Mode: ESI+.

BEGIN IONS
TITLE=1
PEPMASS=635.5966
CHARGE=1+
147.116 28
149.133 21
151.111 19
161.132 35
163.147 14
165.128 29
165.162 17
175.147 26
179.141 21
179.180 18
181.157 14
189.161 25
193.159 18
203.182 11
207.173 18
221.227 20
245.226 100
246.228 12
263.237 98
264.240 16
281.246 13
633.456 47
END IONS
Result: Ion formula C41H79O4+; adduct and structure open. Class: Fatty Acyls. Estimated probability 0.94. tR 8.7 min.
Peaks: 281.246 C18H33O2+; 263.237 C18H31O+; 245.226 C18H29+; 207.173 C14H23O+; 181.157 C12H21O+; 179.180 C13H23+; 163.147 C12H19+; 161.132 C12H17+; 151.111 C10H15O+; 149.133 C11H17+; 147.116 C11H15+

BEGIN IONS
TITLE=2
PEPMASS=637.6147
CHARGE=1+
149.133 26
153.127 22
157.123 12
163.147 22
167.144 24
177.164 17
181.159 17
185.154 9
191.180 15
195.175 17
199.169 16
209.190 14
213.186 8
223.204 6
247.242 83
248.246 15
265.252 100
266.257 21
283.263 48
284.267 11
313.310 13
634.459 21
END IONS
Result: Ion formula C41H81O4+; adduct and structure open. Class: Fatty Acyls. Estimated probability 0.99. tR 10.4 min.
Peaks: 313.310 C20H41O2+; 283.263 C18H35O2+; 265.252 C18H33O+; 247.242 C18H31+; 209.190 C14H25O+; 199.169 C12H23O2+; 191.180 C14H23+; 181.159 C12H21O+; 177.164 C13H21+; 163.147 C12H19+; 157.123 C9H17O2+; 153.127 C10H17O+; 149.133 C11H17+

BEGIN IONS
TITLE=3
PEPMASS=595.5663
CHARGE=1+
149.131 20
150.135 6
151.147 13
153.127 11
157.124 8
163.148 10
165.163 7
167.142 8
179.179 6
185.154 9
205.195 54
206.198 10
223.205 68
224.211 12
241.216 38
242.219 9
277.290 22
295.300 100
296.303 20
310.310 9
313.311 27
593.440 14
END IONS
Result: Ion formula C38H75O4+; adduct and structure open. Class: Fatty Acyls. Estimated probability 1.00. tR 6.4 min.
Peaks: 313.311 C20H41O2+; 295.300 C20H39O+; 241.216 C15H29O2+; 223.205 C15H27O+; 205.195 C15H25+; 185.154 C11H21O2+; 179.179 C13H23+; 167.142 C11H19O+; 165.163 C12H21+; 163.148 C12H19+; 153.127 C10H17O+; 151.147 C11H19+

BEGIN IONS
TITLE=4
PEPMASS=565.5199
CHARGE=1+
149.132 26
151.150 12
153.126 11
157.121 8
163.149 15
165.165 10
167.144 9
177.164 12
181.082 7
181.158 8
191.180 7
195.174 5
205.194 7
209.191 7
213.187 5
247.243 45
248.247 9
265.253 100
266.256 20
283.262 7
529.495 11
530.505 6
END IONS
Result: Ion formula C36H69O4+; adduct and structure open. Class: Fatty Acyls. Estimated probability 1.00. tR 5.0 min.
Peaks: 529.495 C36H65O2+; 283.262 C18H35O2+; 265.253 C18H33O+; 247.243 C18H31+; 205.194 C15H25+; 195.174 C13H23O+; 181.158 C12H21O+; 177.164 C13H21+; 163.149 C12H19+; 157.121 C9H17O2+; 153.126 C10H17O+; 149.132 C11H17+

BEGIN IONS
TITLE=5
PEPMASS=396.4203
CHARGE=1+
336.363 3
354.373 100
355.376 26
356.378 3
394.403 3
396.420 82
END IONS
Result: Ion formula C26H54NO+; adduct and structure open. Estimated probability 1.00. tR 7.5 min.
Peaks: 396.420 precursor; 354.373 C23H48NO+

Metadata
MS platform: maXis
Sample metadata: run type: standard; method: LC-MS/MS, maXis Q-ToF, positive mode; material: synthetic acyl ester mixture with fatty acid C21:0
Title: Synthetic mixtures of acyl esters
Keywords: acyl esters, lipid
